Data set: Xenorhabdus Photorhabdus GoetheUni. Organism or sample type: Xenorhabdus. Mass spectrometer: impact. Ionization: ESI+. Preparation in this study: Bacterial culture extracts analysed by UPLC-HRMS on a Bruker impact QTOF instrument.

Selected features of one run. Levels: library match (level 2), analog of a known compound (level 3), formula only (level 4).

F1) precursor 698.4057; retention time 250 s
BIG PEAKS (above 33% of base peak): 183.1491 [C10H19N2O+]; 211.1439; 217.1179; 312.1916; 318.1658; 482.2966; 528.3024. MID-SIZE PEAKS (8-33%): 171.1119 [C8H15N2O2+]; 268.1654; 294.1815; 313.1940; 381.2491; 383.2298; 483.2992; 529.3056; 698.4085 [C32H56N7O10+ precursor]. SMALL PEAKS (below 8%): 143.1162 [C7H15N2O+]; 199.1071 [C9H15N2O3+]; 215.1390; 314.1731; 319.1692; 510.2915.
Call: Likely formula C32H55N7O10 ([M+H]+, ion C32H56N7O10+). Confidence 0.99.

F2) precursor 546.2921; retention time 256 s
BIG PEAKS (above 33% of base peak): 233.1283; 261.1236; 376.1865. MID-SIZE PEAKS (8-33%): 116.0688 [C5H10NO2+]; 136.0744 [C8H10NO+]; 143.1168 [C7H15N2O+]; 171.1136 [C13H15+]; 234.1318; 262.1252; 268.1655; 279.1332; 377.1892. SMALL PEAKS (below 8%): 129.1013 [C6H13N2O+]; 183.1483 [C10H19N2O+]; 213.1223 [C10H17N2O3+]; 217.1177; 244.1294; 286.1744; 431.2295.
Call: Likely formula C27H39N5O7 ([M+H]+, ion C27H40N5O7+). Class: Polypeptides. Confidence 0.98.
Candidates for C27H39N5O7 [M+H]+, with the chance of each: CC(N)C(=O)NC(C(=O)N1CCCC1C(=O)NC(Cc1ccc(O)cc1)C(=O)N1CCCC1C(=O)O)C(C)C 0.09 | CCC(C)C(NC(=O)CN)C(=O)N1CCCC1C(=O)NC(Cc1ccc(O)cc1)C(=O)N1CCCC1C(=O)O (in silico) 0.03 | something else 0.88

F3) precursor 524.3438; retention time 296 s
BIG PEAKS (above 33% of base peak): 169.1334 [C9H17N2O+]; 197.1281 [C10H17N2O2+]; 312.1914 [C15H26N3O4+]. MID-SIZE PEAKS (8-33%): 116.0689 [C5H10NO2+]; 170.1365; 185.1645 [C10H21N2O+]; 198.1314; 213.1597; 215.1387; 310.2123 [C16H28N3O3+]; 313.1946; 409.2806. SMALL PEAKS (below 8%): 311.2155; 381.2856; 524.3445 [C26H46N5O6+ precursor].
Call: Likely formula C26H45N5O6 ([M+H]+, ion C26H46N5O6+). Confidence 1.00.
Candidates for C26H45N5O6 [M+H]+, with the chance of each: CC(C)CC(NC(=O)C(N)C(C)C)C(=O)N1CCCC1C(=O)NC(C(=O)N1CCCC1C(=O)O)C(C)C 0.45 | CCC(C)C(NC(=O)C(N)C(C)C)C(=O)N1CCCC1C(=O)NC(C(=O)N1CCCC1C(=O)O)C(C)C (in silico) 0.05 | something else 0.50

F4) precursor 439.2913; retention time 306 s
BIG PEAKS (above 33% of base peak): 183.1489 [C10H19N2O+]; 211.1437. MID-SIZE PEAKS (8-33%): 116.0691 [C5H10NO2+]; 184.1520; 212.1465; 229.1544; 324.2274; 326.2076; 439.2910 [C22H39N4O5+ precursor]. SMALL PEAKS (below 8%): 98.0582 [C5H8NO+]; 423.3078.
Call: Likely formula C22H38N4O5 ([M+H]+, ion C22H39N4O5+). Class: Polypeptides. Confidence 0.96.
Candidates for C22H38N4O5 [M+H]+, with the chance of each: CC(C)CC(N)C(=O)N1CCCC1C(=O)NC(CC(C)C)C(=O)N1CCCC1C(=O)O (in silico) 0.07 | CCC(C)C(N)C(=O)N1CCCC1C(=O)NC(CC(C)C)C(=O)N1CCCC1C(=O)O (in silico) 0.04 | CCC(C)C(NC(=O)C1CCCN1C(=O)C(N)CC(C)C)C(=O)N1CCCC1C(=O)O (in silico) 0.03 | something else 0.86

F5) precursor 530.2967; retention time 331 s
BIG PEAKS (above 33% of base peak): 229.1542. MID-SIZE PEAKS (8-33%): 127.0852 [C6H11N2O+]; 155.0803 [C7H11N2O2+]; 230.1575; 302.1497 [C16H20N3O3+]; 530.2961 [C27H40N5O6+ precursor]. SMALL PEAKS (below 8%): 120.0792 [C8H10N+]; 376.2226.
Call: Likely formula C27H39N5O6 ([M+H]+, ion C27H40N5O6+). Class: Polypeptides. Confidence 0.98.
Candidates for C27H39N5O6 [M+H]+, with the chance of each: CCC(C)C(NC(=O)C1CCCN1C(=O)C(Cc1ccccc1)NC(=O)C1CCCN1C(=O)CN)C(=O)O 0.49 | CC(C)CC(NC(=O)C1CCCN1C(=O)C(Cc1ccccc1)NC(=O)C1CCCN1C(=O)CN)C(=O)O 0.21 | something else 0.30

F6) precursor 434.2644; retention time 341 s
BIG PEAKS (above 33% of base peak): 128.1055 [C7H14NO+]; 166.0860 [C9H12NO2+]; 279.1697. MID-SIZE PEAKS (8-33%): 107.0472 [C7H7O+]; 156.1006 [C8H14NO2+]; 173.1281 [C8H17N2O2+]; 269.1852; 280.1731. SMALL PEAKS (below 8%): 129.1087; 148.0740 [C9H10NO+]; 149.0586 [C9H9O2+]; 167.0893.
Call: Likely formula C23H35N3O5 ([M+H]+, ion C23H36N3O5+). Class: Carboxylic acids and derivatives. Confidence 0.99.
Candidates for C23H35N3O5 [M+H]+, with the chance of each: CC(=O)NC(CC(C)C)C(=O)NC(CC(C)C)C(=O)NC(C=O)Cc1ccc(O)cc1 (in silico) 0.13 | something else 0.87

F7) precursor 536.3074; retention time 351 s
BIG PEAKS (above 33% of base peak): 215.1383; 229.1540; 326.2069. MID-SIZE PEAKS (8-33%): 116.0692 [C5H10NO2+]; 183.1121 [C9H15N2O2+]; 183.1496; 216.1417; 327.2096. SMALL PEAKS (below 8%): 101.0688; 120.0792 [C8H10N+]; 129.1014 [C6H13N2O+]; 195.1121 [C10H15N2O2+]; 197.1285; 211.1423 [C11H19N2O2+]; 230.1589; 244.1279; 308.1612; 409.2464 [C25H33N2O3+].
Call: The ion is C26H42N5O7+. Confidence 0.95.

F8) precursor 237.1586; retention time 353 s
BIG PEAKS (above 33% of base peak): 110.0586 [C6H8NO+]; 139.0852 [C7H11N2O+ (C6H10O lost)]. MID-SIZE PEAKS (8-33%): 105.0677 [C8H9+]. SMALL PEAKS (below 8%): 140.0888.
Call: Likely formula C13H20N2O2 ([M+H]+, ion C13H21N2O2+). Confidence 0.96.
Candidates for C13H20N2O2 [M+H]+, with the chance of each: Pyrrolizixenamide A, CCCCCC(=O)NC1=CC(=O)C2CCCN12 0.14 | CCC(CC)C(=O)N1CCc2c(C)noc2C1 0.05 | Cc1noc2c1CCN(C(=O)CC(C)(C)C)C2 0.04 | something else 0.77

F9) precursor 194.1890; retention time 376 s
BIG PEAKS (above 33% of base peak): 108.0792 [C7H10N+ (C6H14 lost)]; 110.0945 [C7H12N+ (C6H12 lost)]; 194.1895 [C13H24N+ precursor]. MID-SIZE PEAKS (8-33%): 95.0700; 122.0949 [C8H12N+ (C5H12 lost)]; 123.1024. SMALL PEAKS (below 8%): 95.0836 [C7H11+ (C6H13N lost)]; 96.0785 [C6H10N+ (C7H14 lost)]; 97.0865; 98.0581; 98.0934; 105.0682 [C8H9+ (C5H15N lost)]; 107.0460; 109.0838; 111.0972; 120.0788; 124.1094 [C8H14N+ (C5H10 lost)]; 135.0448; 138.1257 [C9H16N+ (C4H8 lost)].
Call: Likely formula C13H23N ([M+H]+, ion C13H24N+). Confidence 0.91.
Candidates for C13H23N [M+H]+, with the chance of each: CCCCCCC=CC1=NCCCC1 (in silico) 0.14 | something else 0.86

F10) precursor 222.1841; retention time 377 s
BIG PEAKS (above 33% of base peak): 204.1742 [C14H22N+ (H2O lost)]. MID-SIZE PEAKS (8-33%): 98.0945 [C6H12N+]; 106.0633 [C7H8N+]; 118.0638 [C8H8N+]; 120.0793 [C8H10N+]; 134.0950 [C9H12N+ (C5H12O lost)]; 205.1777. SMALL PEAKS (below 8%): 107.0703; 119.0708; 132.0793; 208.2056.
Call: Likely formula C14H23NO ([M+H]+, ion C14H24NO+). Confidence 0.97.
Candidates for C14H23NO [M+H]+, with the chance of each: 1-pyridin-2-ylnonan-1-ol, CCCCCCCCC(O)c1ccccn1 0.16 | something else 0.84

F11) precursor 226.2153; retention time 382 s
BIG PEAKS (above 33% of base peak): 98.0947 [C6H12N+]; 208.2053 [C14H26N+ (H2O lost)]. MID-SIZE PEAKS (8-33%): 96.0786 [C6H10N+]; 97.0994 [C7H13+]; 209.2088; 226.2160 [C14H28NO+ precursor]. SMALL PEAKS (below 8%): 99.0974; 108.0783 [C7H10N+]; 110.0947 [C7H12N+]; 122.0945 [C8H12N+]; 194.1903 [C13H24N+ (CH4O lost)]; 204.1734; 206.1896; 224.1992.
Call: The ion is C14H28NO+. Confidence 1.00.

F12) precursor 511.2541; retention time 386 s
BIG PEAKS (above 33% of base peak): 227.1176 [C14H15N2O+]; 255.1123. MID-SIZE PEAKS (8-33%): 228.1206; 229.1542; 256.1158; 283.1072 [C16H15N2O3+]. SMALL PEAKS (below 8%): 130.0638 [C9H8N+]; 284.1109; 380.1602.
Call: Likely formula C27H34N4O6 ([M+H]+, ion C27H35N4O6+). Confidence 0.96.

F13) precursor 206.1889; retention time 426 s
BIG PEAKS (above 33% of base peak): 108.0788 [C7H10N+ (C7H14 lost)]; 120.0788 [C8H10N+ (C6H14 lost)]; 206.1894 [C14H24N+ precursor]. MID-SIZE PEAKS (8-33%): 105.0682 [C8H9+]; 106.0638 [C7H8N+]; 121.0858; 122.0941 [C8H12N+ (C6H12 lost)]; 169.0764. SMALL PEAKS (below 8%): 96.0765; 98.0568; 107.0464; 107.0706; 109.0826; 110.0931; 118.0632; 123.0951; 134.0952 [C9H12N+ (C5H12 lost)]; 193.0748; 204.1752.
Call: The ion is C14H24N+. Confidence 1.00.

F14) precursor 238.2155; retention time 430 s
BIG PEAKS (above 33% of base peak): 105.0680 [C8H9+]; 108.0788 [C7H10N+]; 206.1898 [C14H24N+ (CH4O lost)]. MID-SIZE PEAKS (8-33%): 95.0837 [C7H11+]; 98.0947 [C6H12N+]; 120.0788 [C8H10N+]; 180.1741 [C12H22N+ (C3H6O lost)]; 207.1929; 218.1900; 238.2166 [C15H28NO+ precursor]. SMALL PEAKS (below 8%): 103.0527 [C8H7+]; 106.0652 [C7H8N+]; 109.0997 [C8H13+]; 118.0637; 121.0859; 122.0944 [C8H12N+]; 219.1912; 220.2050 [C15H26N+ (H2O lost)]; 222.2213.
Call: Likely formula C15H27NO ([M+H]+, ion C15H28NO+). Confidence 0.73.

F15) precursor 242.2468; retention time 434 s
BIG PEAKS (above 33% of base peak): 105.0681; 224.2367 [C15H30N+ (H2O lost)]; 242.2475 [C15H32NO+ precursor]. MID-SIZE PEAKS (8-33%): 95.0836 [C7H11+]; 98.0944 [C6H12N+]; 111.1153 [C8H15+]; 208.2055 [C14H26N+ (CH6O lost)]; 225.2396; 240.2318. SMALL PEAKS (below 8%): 96.0789 [C6H10N+]; 97.0859; 103.0521; 106.0721; 110.0945 [C7H12N+]; 120.0781; 122.0953; 143.1419 [C9H19O+ (C6H13N lost)]; 209.2088; 210.2191 [C14H28N+ (CH4O lost)].
Call: Likely formula C15H31NO ([M+H]+, ion C15H32NO+). Confidence 0.97.

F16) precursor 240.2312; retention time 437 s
BIG PEAKS (above 33% of base peak): 98.0945 [C6H12N+]; 105.0682 [C8H9+]; 111.1150 [C8H15+]; 208.2057 [C14H26N+ (CH4O lost)]; 240.2319 [C15H30NO+ precursor]. MID-SIZE PEAKS (8-33%): 106.0719; 110.0948 [C7H12N+]; 143.1417 [C9H19O+ (C6H11N lost)]; 209.2096; 224.2365. SMALL PEAKS (below 8%): 95.0829 [C7H11+]; 96.0799 [C6H10N+]; 99.0980; 103.0527; 122.0944 [C8H12N+]; 123.1020; 218.1892; 225.2396.
Call: The ion is C15H30NO+. Confidence 0.99.

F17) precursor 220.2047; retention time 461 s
BIG PEAKS (above 33% of base peak): 108.0790 [C7H10N+]; 120.0793 [C8H10N+]; 220.2056 [C15H26N+ precursor]. MID-SIZE PEAKS (8-33%): 96.0784 [C6H10N+]; 106.0641 [C7H8N+]; 121.0861; 122.0945 [C8H12N+ (C7H14 lost)]. SMALL PEAKS (below 8%): 105.0684 [C8H9+]; 107.0699; 109.0829; 118.0631; 134.0954 [C9H12N+ (C6H14 lost)].
Call: The ion is C15H26N+. Confidence 0.99.

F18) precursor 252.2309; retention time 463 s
BIG PEAKS (above 33% of base peak): 220.2054 [C15H26N+ (CH4O lost)]. MID-SIZE PEAKS (8-33%): 108.0791 [C7H10N+]; 194.1897 [C13H24N+ (C3H6O lost)]; 221.2086; 252.2316 [C16H30NO+ precursor]. SMALL PEAKS (below 8%): 95.0839 [C7H11+]; 120.0791 [C8H10N+]; 122.0944 [C8H12N+].
Call: The ion is C16H30NO+. Confidence 0.99.

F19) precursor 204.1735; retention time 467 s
BIG PEAKS (above 33% of base peak): 118.0636 [C8H8N+ (C6H14 lost)]; 119.0710; 204.1745 [C14H22N+ precursor]. MID-SIZE PEAKS (8-33%): 106.0631 [C7H8N+ (C7H14 lost)]; 107.0708; 120.0788 [C8H10N+ (C6H12 lost)]. SMALL PEAKS (below 8%): 96.0795 [C6H10N+]; 117.0557; 122.0951 [C8H12N+ (C6H10 lost)]; 132.0800 [C9H10N+ (C5H12 lost)].
Call: The ion is C14H22N+. Confidence 1.00.

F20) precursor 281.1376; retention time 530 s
BIG PEAKS (above 33% of base peak): 107.0841 [C8H11+]; 135.0789 [C9H11O+]. MID-SIZE PEAKS (8-33%): 105.0682 [C8H9+]; 108.0873; 119.0837 [C9H11+]. SMALL PEAKS (below 8%): 95.0838 [C7H11+]; 111.0416 [C6H7O2+]; 119.0579; 129.0535 [C6H9O3+]; 133.0626 [C9H9O+]; 173.0482; 191.0098; 201.0455.
Call: The ion is C15H21O5+. Confidence 0.99.
Candidates, with the chance of each: C=CC1=CC=C(C2OCC3OC(O)CC(O)C3O2)CC1 as [M+H]+ 0.06 | Cc1ccc(C2OC(CO)C(O)C(C(O)CO)O2)cc1C as [M+H-H2O]+ 0.04 | something else 0.90

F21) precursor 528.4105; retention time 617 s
BIG PEAKS (above 33% of base peak): 133.0850 [C6H13O3+]; 528.4113 [C26H58NO9+ precursor]. MID-SIZE PEAKS (8-33%): 107.0830 [C8H11+]; 131.0687 [C6H11O3+]; 141.1629 [C10H21+]; 177.1115 [C8H17O4+]; 185.1892 [C12H25O+]; 221.1382; 229.2140 [C14H29O2+]; 371.2307; 511.3788 [C26H55O9+ (NH3 lost)]; 512.3828. SMALL PEAKS (below 8%): 99.1149 [C7H15+]; 123.0788 [C8H11O+]; 134.0881; 222.2203 [C15H28N+]; 250.0870; 263.9347; 273.2443; 318.2394; 371.1562; 464.1739.
Call: Likely formula C26H54O9 ([M+NH4]+, ion C26H58NO9+). Class: Organooxygen compounds. Confidence 0.92.
Candidates for C26H54O9 [M+NH4]+, with the chance of each: CCCCCCCCCCOCCOCCOCCOCCOCCOCCOCCOCCO 0.53 | CC(C)CCCCCCCOCCOCCOCCOCCOCCOCCOCCOCCO 0.04 | something else 0.43

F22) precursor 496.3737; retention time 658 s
BIG PEAKS (above 33% of base peak): 153.1256 [C10H17O+]; 154.1576 [C10H20N+]; 231.1699; 238.2162 [C15H28NO+]; 253.2262 [C15H29N2O+]; 256.2266 [C15H30NO2+]; 266.2114 [C16H28NO2+]; 284.2216 [C16H30NO3+]; 355.2957; 468.3792 [C26H50N3O4+ (CO lost)]. MID-SIZE PEAKS (8-33%): 140.1416 [C9H18N+]; 185.1642 [C10H21N2O+]; 186.1478 [C10H20NO2+]; 239.2192; 281.2204 [C16H29N2O2+]; 285.2249; 299.2314 [C16H31N2O3+]; 383.2880; 397.3031 [C22H41N2O4+ (C5H9NO lost)]; 469.3826; 470.3853; 496.3721 [C27H50N3O5+ precursor].
Call: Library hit: Xefoampeptide B; C27H49N3O5; [M+H]+; CCCCCCCC1CC(=O)NC(CC(C)C)C(=O)NC(CC(C)C)C(=O)NC(C(C)C)C(=O)O1. A positional isomer or stereoisomer could give the same spectrum. Class: Peptidomimetics.

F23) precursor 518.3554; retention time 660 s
BIG PEAKS (above 33% of base peak): 518.3557 [C27H49N3NaO5+ precursor]. MID-SIZE PEAKS (8-33%): 419.2882. SMALL PEAKS (below 8%): 140.0670 [C5H11NNaO2+]; 154.0824; 285.2235; 306.2035; 307.2068; 359.2676; 373.2819; 405.2720; 406.2774; 420.2923; 469.3827; 497.3794.
Call: Likely formula C27H49N3O5 ([M+Na]+, ion C27H49N3NaO5+). Class: Carboxylic acids and derivatives. Confidence 0.98.

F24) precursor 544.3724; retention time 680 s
BIG PEAKS (above 33% of base peak): 120.0793 [C8H10N+]; 188.1427 [C13H18N+]; 245.1854; 272.2002 [C18H26NO+]; 290.2112 [C18H28NO2+]; 300.1943 [C19H26NO2+]; 318.2063 [C19H28NO3+]; 431.2890; 516.3783 [C30H50N3O4+ (CO lost)]. MID-SIZE PEAKS (8-33%): 153.1263 [C10H17O+]; 154.1294; 199.1799 [C11H23N2O+]; 200.1639 [C11H22NO2+]; 227.1764 [C17H23+]; 273.2038; 301.2278 [C19H29N2O+]; 319.2095; 329.2222 [C20H29N2O2+]; 347.2325 [C20H31N2O3+]; 403.2953; 517.3828; 544.3723 [C31H50N3O5+ precursor].
Call: Likely formula C31H49N3O5 ([M+H]+, ion C31H50N3O5+). Class: Peptidomimetics. Confidence 0.99.

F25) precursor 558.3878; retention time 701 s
BIG PEAKS (above 33% of base peak): 120.0792 [C8H10N+]; 188.1429 [C13H18N+]; 245.1856; 286.2159 [C19H28NO+]; 332.2213 [C20H30NO3+]; 445.3044; 530.3942 [C31H52N3O4+ (CO lost)]. MID-SIZE PEAKS (8-33%): 167.1417 [C11H19O+]; 184.1690 [C11H22NO+]; 199.1810; 200.1644 [C11H22NO2+]; 234.1476 [C14H20NO2+]; 287.2183; 301.2274 [C19H29N2O+]; 304.2268 [C19H30NO2+]; 314.2103 [C20H28NO2+]; 329.2216 [C20H29N2O2+]; 333.2274; 347.2329 [C20H31N2O3+]; 417.3086; 531.3998; 558.3890 [C32H52N3O5+ precursor].
Call: Likely formula C32H51N3O5 ([M+H]+, ion C32H52N3O5+). Confidence 0.99.
